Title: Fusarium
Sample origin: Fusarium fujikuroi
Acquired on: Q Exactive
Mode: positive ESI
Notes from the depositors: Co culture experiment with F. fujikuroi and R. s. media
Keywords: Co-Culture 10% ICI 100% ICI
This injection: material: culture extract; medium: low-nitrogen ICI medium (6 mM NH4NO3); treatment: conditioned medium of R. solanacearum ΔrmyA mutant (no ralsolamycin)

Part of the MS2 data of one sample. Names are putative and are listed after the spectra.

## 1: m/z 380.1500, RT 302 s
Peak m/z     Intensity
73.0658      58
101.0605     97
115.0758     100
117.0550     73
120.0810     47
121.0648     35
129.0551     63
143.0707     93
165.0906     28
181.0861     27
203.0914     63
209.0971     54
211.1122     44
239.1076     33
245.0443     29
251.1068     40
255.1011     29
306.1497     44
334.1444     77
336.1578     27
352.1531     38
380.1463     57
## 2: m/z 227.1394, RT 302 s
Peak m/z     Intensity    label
69.0345      5            C4H5O+
73.0658      10           C4H9O+
83.0500      7            C5H7O+
83.0863      5            C6H11+
86.0609      16           C4H8NO+
86.0972      82           C5H12N+
101.0242     5            C4H5O3+
101.0605     14           C5H9O2+
109.1016     5            C8H13+
114.0553     7            C5H8NO2+
115.0758     7            C6H11O2+
121.1017     12           C9H13+
128.1075     5            C7H14NO+ (loss of C4H5NO2)
129.0551     6            C6H9O3+ (loss of C5H10N2)
153.1391     5            C9H17N2+ (loss of C2H2O3)
163.9403     12
181.1341     9            C10H17N2O+ (loss of CH2O2)
181.9512     12
182.1179     9            C10H16NO2+ (loss of CH3NO)
199.1445     6            C10H19N2O2+ (loss of CO)
204.9654     7
227.1393     100          C11H19N2O3+ (precursor)
## 3: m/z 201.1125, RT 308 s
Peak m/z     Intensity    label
69.0345      25           C4H5O+
71.0502      10           C4H7O+
72.0818      7
73.0294      9            C3H5O2+
73.0658      100          C4H9O+
83.0500      23           C5H7O+
87.0449      14           C4H7O2+
101.0240     79           C4H5O3+
101.0604     99           C5H9O2+
111.0445     48           C6H7O2+ (loss of C4H10O2)
113.0602     7            C6H9O2+ (loss of C4H8O2)
128.9512     21
129.0551     100          C6H9O3+ (loss of C4H8O)
135.9457     7
139.0757     12           C8H11O2+ (loss of C2H6O2)
141.0912     98           C8H13O2+ (loss of C2H4O2)
142.0948     9
142.1592     11
146.9616     13
155.0703     9            C8H11O3+ (loss of C2H6O)
158.9613     9
201.1122     42           C10H17O4+ (precursor)
## 4: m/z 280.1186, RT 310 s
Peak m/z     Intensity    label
73.0658      17           C4H9O+
86.0609      13           C4H8NO+
101.0604     20           C5H9O2+
109.0654     12           C7H9O+
111.0809     9            C7H11O+
115.0758     62           C6H11O2+
116.0791     9
117.0552     9            C5H9O3+
121.0653     33           C8H9O+
123.0810     7            C8H11O+
135.0809     100          C9H11O+
149.0235     10           C8H5O3+
163.0755     41           C10H11O2+
171.1016     12           C9H15O3+
177.0912     7            C11H13O2+
191.0706     67           C11H11O3+ (loss of C3H7NO2)
209.0816     7            C11H13O4+ (loss of C3H5NO)
219.0661     13           C12H11O4+ (loss of C2H7NO)
219.1119     9
220.0970     10           C12H14NO3+ (loss of C2H4O2)
221.0452     7            C11H9O5+ (loss of C3H9N)
262.1072     9            C14H16NO4+ (loss of H2O)
## 5: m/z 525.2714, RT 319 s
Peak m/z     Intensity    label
75.0450      8            C3H7O2+
86.0974      5
101.0604     3
121.0653     3
135.0809     96           C9H11O+
136.0844     8
149.0811     7            C6H13O4+
161.0961     3
173.0964     33           C12H13O+
174.0996     4
191.1072     10           C12H15O2+
209.1170     7
265.1440     4
283.1542     100          C15H23O5+
284.1578     16
## 6: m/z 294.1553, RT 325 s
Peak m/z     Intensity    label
57.0346      5            C3H5O+
73.0658      11           C4H9O+
101.0240     4
101.0604     9            C5H9O2+
105.0706     9            C8H9+
115.0758     79           C6H11O2+
116.0791     6
117.0551     100          C5H9O3+
118.0584     7
135.0656     38           C5H11O4+
143.0706     99           C7H11O3+
144.0741     9
145.0500     4            C6H9O4+
159.0655     5            C7H11O4+
255.1199     4
259.1176     8            C12H19O6+ (loss of H2O + NH3)
## 7: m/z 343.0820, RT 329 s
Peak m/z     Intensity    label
67.0189      10           C4H3O+
259.0601     10           C14H11O5+ (loss of C4H4O2)
281.0809     100          C17H13O4+ (loss of CH2O3)
282.0844     19
299.0914     6            C17H15O5+ (loss of CO2)
303.0501     36           C15H11O7+ (loss of C3H4)
307.0602     8            C18H11O5+ (loss of 2 H2O)
325.0707     44           C18H13O6+ (loss of H2O)
326.0740     9
## 8: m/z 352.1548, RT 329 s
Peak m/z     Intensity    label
73.0658      26           C4H9O+
85.0293      23           C4H5O2+
95.0499      12           C6H7O+
101.0606     43           C5H9O2+
115.0759     50           C6H11O2+
117.0549     19           C5H9O3+
120.0810     15           C8H10N+
121.0651     11           C8H9O+
127.0396     14           C6H7O3+
137.0602     100          C8H9O2+
143.0707     13           C7H11O3+
151.0756     30           C9H11O2+
171.1021     9            C9H15O3+
179.0338     16           C9H7O4+
191.0703     11           C11H11O3+
205.0136     19
209.0968     37           C15H13O+
211.1115     10
219.0664     11           C12H11O4+
263.0555     14
281.0633     12
334.1424     13
## 9: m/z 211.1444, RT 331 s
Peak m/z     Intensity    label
70.0661      18           C4H8N+
81.0343      4            C5H5O+
83.0499      5            C5H7O+
83.0863      2            C6H11+
85.0292      14           C4H5O2+
86.0972      39           C5H12N+
87.1006      3
88.0764      3            C4H10NO+
98.0608      7            C5H8NO+
107.0861     2            C8H11+
111.0445     4            C6H7O2+
127.0394     38
128.0427     2
133.0651     3            C9H9O+ (loss of C2H10N2O)
135.0808     4            C9H11O+ (loss of C2H8N2O)
137.0601     3            C8H9O2+ (loss of C3H10N2)
151.0754     5            C9H11O2+ (loss of C2H8N2)
153.0183     28
169.0496     13
183.1496     8            C10H19N2O+ (loss of CO)
193.1225     3
211.1445     100          C11H19N2O2+ (precursor)
## 10: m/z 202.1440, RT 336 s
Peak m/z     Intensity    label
71.0501      19           C4H7O+
73.0658      13           C4H9O+
83.0499      6            C5H7O+
86.0972      100          C5H12N+
87.1005      6
101.0240     10           C4H5O3+
101.0604     17           C5H9O2+
111.0445     16           C6H7O2+ (loss of C4H13NO)
129.0550     28           C6H9O3+ (loss of C4H11N)
132.1023     78           C6H14NO2+ (loss of C4H6O)
133.1059     5
141.0912     20           C8H13O2+ (loss of C2H7NO)
144.0810     11
156.1384     8            C9H18NO+ (loss of CH2O2)
## 11: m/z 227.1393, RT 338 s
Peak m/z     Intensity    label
69.0345      6            C4H5O+
73.0658      7            C4H9O+
83.0500      14           C5H7O+
86.0608      15           C4H8NO+
86.0972      57           C5H12N+
101.0240     7            C4H5O3+
101.0605     11           C5H9O2+
109.0653     5            C7H9O+
114.0553     8            C5H8NO2+
115.0758     8            C6H11O2+
127.0759     5            C7H11O2+
129.0554     4            C6H9O3+ (loss of C5H10N2)
139.1121     6            C9H15O+ (loss of C2H4N2O2)
153.0550     5            C8H9O3+ (loss of C3H10N2)
162.9674     5
163.9404     10
164.0835     5
167.1067     22           C10H15O2+ (loss of CH4N2O)
181.1339     8            C10H17N2O+ (loss of CH2O2)
181.9510     10
199.1446     6            C10H19N2O2+ (loss of CO)
227.1393     100          C11H19N2O3+ (precursor)
## 12: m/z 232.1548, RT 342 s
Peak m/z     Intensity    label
73.0658      8            C4H9O+
83.0500      4
98.0608      20           C5H8NO+
100.0764     4            C5H10NO+
101.0605     91           C5H9O2+
102.0557     5            C4H8NO2+
102.0637     4
105.0705     4
143.0706     11           C7H11O3+ (loss of C4H11NO)
144.0659     100          C6H10NO3+ (loss of C5H12O)
145.0693     7
146.0966     4            C10H12N+ (loss of CH10O4)
192.1024     6
215.1279     11           C11H19O4+ (loss of NH3)
## 13: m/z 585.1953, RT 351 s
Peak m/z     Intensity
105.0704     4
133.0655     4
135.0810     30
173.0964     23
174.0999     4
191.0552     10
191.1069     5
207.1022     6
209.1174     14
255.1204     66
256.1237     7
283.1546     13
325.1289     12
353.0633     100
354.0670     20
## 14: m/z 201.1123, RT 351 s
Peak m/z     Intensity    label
57.0346      5            C3H5O+
67.0553      4
71.0501      9            C4H7O+
73.0658      43           C4H9O+
83.0499      20           C5H7O+
86.0972      7
87.0448      4
101.0240     30           C4H5O3+
101.0604     55           C5H9O2+
111.0445     48           C6H7O2+ (loss of C4H10O2)
128.9511     7
129.0551     77           C6H9O3+ (loss of C4H8O)
130.0585     5
132.1023     5
139.0756     6            C8H11O2+ (loss of C2H6O2)
141.0913     100          C8H13O2+ (loss of C2H4O2)
142.0947     10
142.1592     4
144.0656     6
146.9615     4
183.1019     5            C10H15O3+ (loss of H2O)
201.1122     23           C10H17O4+ (precursor)
## 15: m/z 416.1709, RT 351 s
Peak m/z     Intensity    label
105.0706     29           C8H9+
107.0499     27           C7H7O+
108.0451     19           C6H6NO+
151.0394     21           C8H7O3+
175.0369     29
183.1176     23           C14H15+
209.0965     64           C15H13O+
211.1122     51           C15H15O+
227.1065     28           C15H15O2+
239.1069     19           C16H15O2+
255.1015     18           C16H15O3+
334.1439     80           C21H20NO3+ (loss of CH6O4)
335.1484     19
336.1595     42           C21H22NO3+ (loss of CH4O4)
352.1544     64           C21H22NO4+ (loss of CH2O2 + H2O)
353.1592     18
354.1711     20           C21H24NO4+ (loss of CH2O3)
356.1468     18
362.1387     19           C22H20NO4+ (loss of 3 H2O)
380.1491     100          C22H22NO5+ (loss of 2 H2O)
381.1523     26
398.1613     20           C22H24NO6+ (loss of H2O)
## 16: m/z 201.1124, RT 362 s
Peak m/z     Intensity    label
67.0552      3
71.0501      4            C4H7O+
71.0865      4            C5H11+
73.0658      29           C4H9O+
83.0499      16           C5H7O+
85.0292      4
87.0448      3
101.0240     21           C4H5O3+
101.0604     48           C5H9O2+
111.0445     47           C6H7O2+ (loss of C4H10O2)
112.0477     3
128.9511     5
129.0551     69           C6H9O3+ (loss of C4H8O)
130.0584     5
139.0757     4
141.0912     100          C8H13O2+ (loss of C2H4O2)
142.0946     9
155.0703     8            C8H11O3+ (loss of C2H6O)
159.0917     4
183.1019     4            C10H15O3+ (loss of H2O)
201.1132     20           C10H17O4+ (precursor)
## 17: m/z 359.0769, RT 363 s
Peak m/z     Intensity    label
73.0658      31
86.0973      13
101.0604     14
105.0703     8            C8H9+
115.0756     12
117.0549     18
121.0654     9            C8H9O+
143.0706     56
153.0183     64           C7H5O4+
181.0862     45
207.1019     22
241.0491     16
297.0398     20           C16H9O6+ (loss of C2H6O2)
303.0496     9
313.0346     100          C16H9O7+ (loss of C2H6O)
314.0382     18
317.0656     67           C16H13O7+ (loss of C2H2O)
318.0699     13
341.0289     13
341.0662     34           C18H13O7+ (loss of H2O)
342.0691     10
359.0762     100          C18H15O8+ (precursor)
## 18: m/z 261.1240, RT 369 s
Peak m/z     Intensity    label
73.0658      16           C4H9O+
83.0500      10           C5H7O+
86.0609      33           C4H8NO+
91.0550      8            C7H7+
95.0499      28           C6H7O+
101.0604     17           C5H9O2+
111.0446     26           C6H7O2+
114.0554     11           C5H8NO2+
115.0758     11           C6H11O2+
120.0813     100          C8H10N+
121.0848     9
123.0809     17           C8H11O+
129.0551     69           C6H9O3+
134.0969     9            C9H12N+
151.0756     15           C9H11O2+
153.0547     9            C8H9O3+
169.0861     12           C9H13O3+ (loss of C5H4N2)
199.0736     36
215.1187     8            C13H15N2O+ (loss of CH2O2)
233.1290     8            C13H17N2O2+ (loss of CO)
259.1804     33
261.1239     71           C14H17N2O3+ (precursor)
## 19: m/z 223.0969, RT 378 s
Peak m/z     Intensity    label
73.0658      8            C4H9O+
83.0500      10           C5H7O+
101.0605     7            C5H9O2+
109.0290     57           C6H5O2+
115.0758     7            C6H11O2+
121.0289     13           C7H5O2+
121.0653     8            C8H9O+
121.1016     11           C9H13+
131.0860     13           C10H11+ (loss of C2H4O4)
135.0809     7            C9H11O+ (loss of C3H4O3)
149.0963     22           C10H13O+ (loss of C2H2O3)
155.9748     6
156.9833     5
159.0806     13           C11H11O+ (loss of CH2O2 + H2O)
163.0754     9            C10H11O2+ (loss of C2H4O2)
177.0913     100          C11H13O2+ (loss of CH2O2)
177.9568     5
178.0949     12
181.0861     8            C10H13O3+ (loss of C2H2O)
200.9731     6
205.0863     30           C12H13O3+ (loss of H2O)
223.0956     5            C12H15O4+ (precursor)
## 20: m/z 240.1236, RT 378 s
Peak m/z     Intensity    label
105.0705     22           C8H9+
109.0289     12           C6H5O2+
131.0861     3
149.0963     5            C10H13O+ (loss of C2H5NO3)
159.0804     6            C11H11O+ (loss of CH7NO3)
177.0913     76           C11H13O2+ (loss of CH5NO2)
178.0946     10
196.1333     5            C11H18NO2+ (loss of CO2)
205.0863     100          C12H13O3+ (loss of H2O + NH3)
206.0897     14
223.0965     35           C12H15O4+ (loss of NH3)
224.1000     6

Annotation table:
1 (380.1500): No annotation.
2 (227.1394): C11H19N2O3+; most likely C11H18N2O3 as [M+H]+. No structure assigned. Class: Carboxylic acids and derivatives.
3 (201.1125): Composition C10H17O4+; not identified further.
4 (280.1186): Ion C14H18NO5+; neutral C14H17NO5, RDBE 7; structure open.
5 (525.2714): Composition C27H41O10+; not identified further. Class: Benzene and substituted derivatives.
6 (294.1553): C12H24NO7+; most likely C12H20O7 as [M+NH4]+. No structure assigned.
7 (343.0820): Tentative composition C18H15O7+.
8 (352.1548): Precursor ion composition C21H22NO4+; no structure assigned.
9 (211.1444): Composition C11H19N2O2+; not identified further.
10 (202.1440): C10H20NO3+; most likely C10H19NO3 as [M+H]+. No structure assigned. Class: Carboxylic acids and derivatives.
11 (227.1393): Composition C11H19N2O3+; not identified further. Class: Carboxylic acids and derivatives.
12 (232.1548): Composition C11H22NO4+; not identified further.
13 (585.1953): Not annotated.
14 (201.1123): Composition C10H17O4+; not identified further.
15 (416.1709): C22H26NO7+; most likely C22H25NO7 as [M+H]+. No structure assigned.
16 (201.1124): Composition C10H17O4+; not identified further.
17 (359.0769): The ion is best explained as C18H15O8+.
18 (261.1240): C14H17N2O3+; most likely C14H16N2O3 as [M+H]+. No structure assigned.
Structure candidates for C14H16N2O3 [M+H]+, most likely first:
- cyclo(Phe-4-Hyp), O=C1C(Cc2ccccc2)N=C(O)C2CC(O)CN12, p=0.11
- cyclo(-L-Phe-D-6-Hyp), O=C1C(Cc2ccccc2)N=C(O)C2(O)CCCN12, p=0.06
- other, p=0.83
19 (223.0969): Composition C12H15O4+; not identified further.
20 (240.1236): C12H18NO4+; most likely C12H14O4 as [M+NH4]+. No structure assigned.
